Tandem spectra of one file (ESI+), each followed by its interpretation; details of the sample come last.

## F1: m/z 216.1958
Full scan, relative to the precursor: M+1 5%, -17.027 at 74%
'71.049','99' [C4H7O+] '86.060','47' [C4H8NO+] '87.044','237' [C4H7O2+] '100.112','72' [C6H14N+] '130.159','148' [C8H20N+] '133.926','46' '142.123','50' [C8H16NO+] '142.159','79' [C9H20N+] '146.154','59' [C8H20NO+] '216.196','999' [C12H26NO2+ (precursor)]
Identity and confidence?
The ion is C12H26NO2+. (p = 1.00). Eluted at 309 s. Collision energy 35.

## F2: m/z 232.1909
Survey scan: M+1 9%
'86.096','113' [C5H12N+] '87.044','375' [C4H7O2+] '100.112','66' [C6H14N+] '128.143','35' [C8H18N+] '130.086','89' [C6H12NO2+] '142.159','178' [C9H20N+] '146.154','259' [C8H20NO+] '172.133','682' [C9H18NO2+] '208.955','24' '232.191','999' [C12H26NO3+ (precursor)]
What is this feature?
Ion C12H26NO3+, likely [M+H]+ of C12H25NO3; structure open. (p = 0.93). Eluted at 318 s. Collision energy 35.
Structure candidates for C12H25NO3 [M+H]+, most likely first: CCCC[N+]([O-])(CCCC)CCCC(=O)O (in silico), p=18% | not listed, p=82%

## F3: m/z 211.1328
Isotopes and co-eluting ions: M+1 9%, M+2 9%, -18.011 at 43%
'81.070','183' [C6H9+] '107.085','160' [C8H11+] '119.086','256' [C9H11+] '123.081','287' [C8H11O+] '123.117','308' [C9H15+] '133.101','150' [C10H13+] '147.117','312' [C11H15+] '151.112','999' [C10H15O+] '175.112','139' [C12H15O+] '193.123','234' [C12H17O2+]
Annotation?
Ion C12H19O3+, likely [M+H]+ of C12H18O3; structure open. (p = 0.82). Eluted at 345 s. Collision energy 35.

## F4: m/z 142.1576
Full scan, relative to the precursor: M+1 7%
'57.070','106' [C4H9+] '58.065','569' [C3H8N+] '100.112','999' [C6H14N+] '142.159','351' [C9H20N+ (precursor)]
Best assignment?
The ion is C9H20N+. (p = 0.91). Eluted at 367 s. Collision energy 35.

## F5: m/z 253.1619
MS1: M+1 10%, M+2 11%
'75.026','814' [C3H7S+] '93.037','999' [C3H9OS+] '93.070','181' [C7H9+] '98.984','323' '105.070','197' [C8H9+] '119.086','179' [C9H11+] '133.101','177' [C10H13+] '195.120','194' [C12H19S+] '235.152','437' [C15H23S+] '253.162','896' [C15H25OS+ (precursor)]
Best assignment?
Formula only (level 4): ion C15H25OS+; adduct uncertain. Eluted at 383 s. Collision energy 35.

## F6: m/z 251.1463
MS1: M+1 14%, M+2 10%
'75.026','671' [C3H7S+] '91.054','347' [C7H7+] '93.036','630' [C3H9OS+] '98.984','523' '117.070','127' [C9H9+] '165.073','322' [C10H13S+] '169.068','257' [C9H13OS+] '179.089','312' [C11H15S+] '193.104','547' [C12H17S+] '251.146','999' [C15H23OS+ (precursor)]
Annotation?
Level 4: C15H23OS+. Eluted at 398 s. Collision energy 35.

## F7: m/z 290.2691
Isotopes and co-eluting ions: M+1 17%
'57.070','37' [C4H9+] '58.065','22' [C3H8N+] '74.060','43' [C3H8NO+] '75.026','25' '88.076','187' [C4H10NO+] '118.086','58' [C5H12NO2+] '122.081','44' [C4H12NO3+] '242.248','401' [C15H32NO+] '255.178','52' '290.269','999' [C16H36NO3+ (precursor)]
Annotation?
Best ion formula, uncertain: C16H36NO3+. (p = 0.50). Eluted at 434 s. Collision energy 35.

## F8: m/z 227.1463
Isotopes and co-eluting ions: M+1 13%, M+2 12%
'75.026','927' [C3H7S+] '79.054','153' [C6H7+] '90.976','310' '93.036','999' [C3H9OS+] '93.070','194' [C7H9+] '107.085','228' [C8H11+] '123.080','374' [C8H11O+] '131.052','196' [C6H11OS+] '135.117','134' [C10H15+] '227.146','699' [C13H23OS+ (precursor)]
Best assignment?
Formula only (level 4): ion C13H23OS+; adduct uncertain. Eluted at 439 s. Collision energy 35.

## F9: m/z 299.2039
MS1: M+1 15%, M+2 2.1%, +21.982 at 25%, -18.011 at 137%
'75.026','958' [C3H7S+] '79.054','115' [C6H7+] '81.070','169' [C6H9+] '93.037','999' [C3H9OS+] '93.070','136' [C7H9+] '95.085','180' [C7H11+] '107.085','146' [C8H11+] '109.101','119' [C8H13+] '263.183','455' [C17H27S+] '281.193','302' [C17H29OS+]
What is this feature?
Best ion formula, uncertain: C17H31O2S+. (p = 0.51). Eluted at 447 s. Collision energy 35.

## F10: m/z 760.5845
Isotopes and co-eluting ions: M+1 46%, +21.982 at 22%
'86.096','49' [C5H12N+] '125.000','56' [C2H6O4P+] '184.074','999' [C5H15NO4P+] '185.077','22' '760.584','258' [C42H83NO8P+ (precursor)]
Annotation?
Level 3: PC 34:1 | C42H82NO8P | [M+H]+. Eluted at 449 s. Collision energy 35.

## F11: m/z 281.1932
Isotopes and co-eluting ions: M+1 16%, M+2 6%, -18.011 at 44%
'75.026','709' [C3H7S+] '91.054','105' [C7H7+] '93.037','999' [C3H9OS+] '93.070','81' [C7H9+] '105.070','98' [C8H9+] '116.053','166' '119.086','107' [C9H11+] '133.101','94' [C10H13+] '263.183','654' [C17H27S+] '281.194','499' [C17H29OS+ (precursor)]
Best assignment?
Precursor ion composition C17H29OS+; no structure assigned. Eluted at 453 s. Collision energy 35.

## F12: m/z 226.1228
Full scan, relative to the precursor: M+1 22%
'91.054','999' [C7H7+] '98.961','49' '99.969','57' '116.972','186' '117.980','312' '143.959','69' '148.076','45' [C9H10NO+] '161.970','144' '181.101','64' [C14H13+] '226.123','108' [C15H16NO+ (precursor)]
What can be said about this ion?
The ion is C15H16NO+. Class: Benzene and substituted derivatives. (p = 0.93). Eluted at 467 s. Collision energy 35.

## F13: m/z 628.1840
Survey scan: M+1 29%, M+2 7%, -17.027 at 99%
'83.049','74' [C5H7O+] '147.117','69' [C11H15+] '163.016','46' '239.047','29' '341.306','25' '392.991','31' '423.002','226' [C11H12NaO16+] '499.033','54' [C17H16NaO16+] '555.096','380' [C21H24NaO16+] '611.159','999' [C25H32NaO16+]
Which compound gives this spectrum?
Ion C25H35NNaO16+; neutral C25H35NO16, RDBE 9; structure open. Eluted at 496 s. Collision energy 35.

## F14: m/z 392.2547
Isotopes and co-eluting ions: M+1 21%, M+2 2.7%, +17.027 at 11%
'102.091','26' '207.113','267' [C11H15N2O2+] '224.139','173' [C11H18N3O2+] '234.124','33' '290.186','48' [C16H24N3O2+] '308.197','999' [C16H26N3O3+] '374.216','22' '374.244','622' [C21H32N3O3+] '392.255','895' [C21H34N3O4+ (precursor)]
Annotation?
Ion C21H34N3O4+, likely [M+H]+ of C21H33N3O4; structure open. Class: Benzene and substituted derivatives. (p = 0.98). Eluted at 504 s. Collision energy 35.
Structure candidates for C21H33N3O4 [M+H]+, most likely first: CC(C)(C)C(=O)Nc1cc(NC(=O)C(C)(C)C)c(O)c(NC(=O)C(C)(C)C)c1 (in silico), p=4% | CC(C)CC(=O)Nc1cc(NC(=O)CC(C)C)c(O)c(NC(=O)CC(C)C)c1 (in silico), p=4% | CCCCC(=O)Nc1cc(NC(=O)CCCC)c(O)c(NC(=O)CCCC)c1 (in silico), p=3% | not listed, p=89%

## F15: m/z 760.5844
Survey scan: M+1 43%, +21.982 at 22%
'86.096','57' [C5H12N+] '125.000','71' [C2H6O4P+] '184.074','999' [C5H15NO4P+] '185.077','191' '186.078','79'
What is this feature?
phosphatidylcholine; PC 34:1; C42H82NO8P; [M+H]+. Only the total of carbons and double bonds is known. Eluted at 510 s. Collision energy 35.

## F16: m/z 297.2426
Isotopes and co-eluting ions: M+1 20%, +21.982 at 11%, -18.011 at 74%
'69.070','289' [C5H9+] '95.085','304' [C7H11+] '109.101','739' [C8H13+] '121.101','205' [C9H13+] '137.096','362' [C9H13O+] '149.132','270' [C11H17+] '266.999','212' '279.232','999' [C18H31O2+] '281.052','242' '283.030','262'
Best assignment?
The ion is C18H33O3+. (p = 1.00). Eluted at 524 s. Collision energy 35.

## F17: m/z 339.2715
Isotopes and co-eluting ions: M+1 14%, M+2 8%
'67.054','116' [C5H7+] '69.070','79' [C5H9+] '75.026','559' [C3H7S+] '79.054','76' [C6H7+] '81.070','134' [C6H9+] '93.037','418' [C3H9OS+] '95.085','152' [C7H11+] '109.101','78' [C8H13+] '321.261','130' [C21H37S+] '339.272','999' [C21H39OS+ (precursor)]
Which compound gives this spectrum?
Level 4: C21H39OS+. Eluted at 559 s. Collision energy 35.

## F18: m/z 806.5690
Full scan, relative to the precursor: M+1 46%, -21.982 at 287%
'125.000','57' [C2H6O4P+] '184.074','999' [C5H15NO4P+] '747.493','35' '806.569','405' [C46H81NO8P+ (precursor)]
Best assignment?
Ion C46H81NO8P+, likely [M+H]+ of C46H80NO8P; structure open. Class: Glycerophospholipids. (p = 0.94). Eluted at 560 s. Collision energy 35.

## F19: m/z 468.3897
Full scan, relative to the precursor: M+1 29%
'89.060','455' '133.086','336' '177.112','94' '195.123','33' '239.149','29' '283.175','999' [C12H27O7+] '451.364','30' '468.390','37' [C24H54NO7+ (precursor)]
What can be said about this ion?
Ion C24H54NO7+, likely [M+NH4]+ of C24H50O7; structure open. Class: Organooxygen compounds. (p = 0.97). Eluted at 577 s. Collision energy 35.
Structure candidates for C24H50O7 [M+NH4]+, most likely first: Hexaethylene glycol monododecyl ether, CCCCCCCCCCCCOCCOCCOCCOCCOCCOCCO, p=45% | CCCCCCCCCCC(C)OCCOCCOCCOCCOCCOCCO (in silico), p=4% | CCCCCCCC(CCCC)OCCOCCOCCOCCOCCOCCO, p=3% | not listed, p=48%

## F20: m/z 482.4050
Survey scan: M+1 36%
'89.060','534' '133.086','400' '177.112','117' '195.123','36' '239.149','39' '283.176','999' [C12H27O7+] '465.380','35' '482.408','49' [C25H56NO7+ (precursor)]
What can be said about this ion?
Ion C25H56NO7+, likely [M+NH4]+ of C25H52O7; structure open. Class: Organooxygen compounds. (p = 0.92). Eluted at 596 s. Collision energy 35.
Structure candidates for C25H52O7 [M+NH4]+, most likely first: CCCCCCCCCCCCCOCCOCCOCCOCCOCCOCCO, p=28% | CCCCCCCCCCCC(C)OCCOCCOCCOCCOCCOCCO (in silico), p=6% | not listed, p=66%

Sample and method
Organism: Homo sapiens
Mass spectrometer: Thermo Orbitrap Fusion Lumos Tribrid
Clinical group: leukemia
Material: pre-infusion CD19 CAR-T cells
Method: reversed-phase positive mode
Sample metadata: outcome: Short term responders; sample source: CAR-T cells
Project: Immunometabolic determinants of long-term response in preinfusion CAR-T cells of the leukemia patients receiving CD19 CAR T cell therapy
